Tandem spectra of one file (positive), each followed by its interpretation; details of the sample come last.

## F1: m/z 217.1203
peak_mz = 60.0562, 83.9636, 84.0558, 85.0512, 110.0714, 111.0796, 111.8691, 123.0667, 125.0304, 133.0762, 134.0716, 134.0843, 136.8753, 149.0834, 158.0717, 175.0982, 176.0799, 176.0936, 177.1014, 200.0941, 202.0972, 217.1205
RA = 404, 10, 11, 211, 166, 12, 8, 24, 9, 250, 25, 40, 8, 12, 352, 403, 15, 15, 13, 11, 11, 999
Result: Ion C10H13N6+, likely [M+H]+ of C10H12N6; structure open. Confidence 0.99. Retention 854 s.
Structure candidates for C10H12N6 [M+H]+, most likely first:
- 10% 2-N-(4-methylphenyl)-1,3,5-triazine-2,4,6-triamine, Cc1ccc(Nc2nc(N)nc(N)n2)cc1
- 4% 2-N-(3-methylphenyl)-1,3,5-triazine-2,4,6-triamine, Cc1cccc(Nc2nc(N)nc(N)n2)c1
- 86% something else

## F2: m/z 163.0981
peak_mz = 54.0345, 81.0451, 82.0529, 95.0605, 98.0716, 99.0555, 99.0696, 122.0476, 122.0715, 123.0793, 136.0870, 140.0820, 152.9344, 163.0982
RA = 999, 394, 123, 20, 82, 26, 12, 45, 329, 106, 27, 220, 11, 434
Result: Peaks explained: 81.0451 C4H5N2+, 54.0345 C3H4N+. The ion is C8H11N4+. Confidence 1.00. Retention 845 s.

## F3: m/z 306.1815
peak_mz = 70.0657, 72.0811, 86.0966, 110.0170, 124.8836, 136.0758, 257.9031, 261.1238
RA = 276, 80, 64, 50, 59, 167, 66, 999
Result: Formula C16H23N3O3 ([M+H]+), rings plus double bonds: 7. No structure assigned. Retention 198 s.

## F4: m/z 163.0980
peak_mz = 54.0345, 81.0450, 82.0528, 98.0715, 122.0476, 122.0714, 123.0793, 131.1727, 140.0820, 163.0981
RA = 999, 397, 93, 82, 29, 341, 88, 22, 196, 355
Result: The ion is C8H11N4+. Confidence 1.00. Retention 722 s.

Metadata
Sample origin: Eggerthella sp
Instrument: Q Exactive
Preparation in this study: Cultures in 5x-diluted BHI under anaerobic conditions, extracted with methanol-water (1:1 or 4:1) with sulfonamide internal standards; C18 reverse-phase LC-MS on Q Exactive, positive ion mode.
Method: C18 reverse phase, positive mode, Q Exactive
Time: 48 h
Medium: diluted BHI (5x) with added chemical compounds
Extract: methanol-water (1:1)
Setting: anaerobic culture
Study: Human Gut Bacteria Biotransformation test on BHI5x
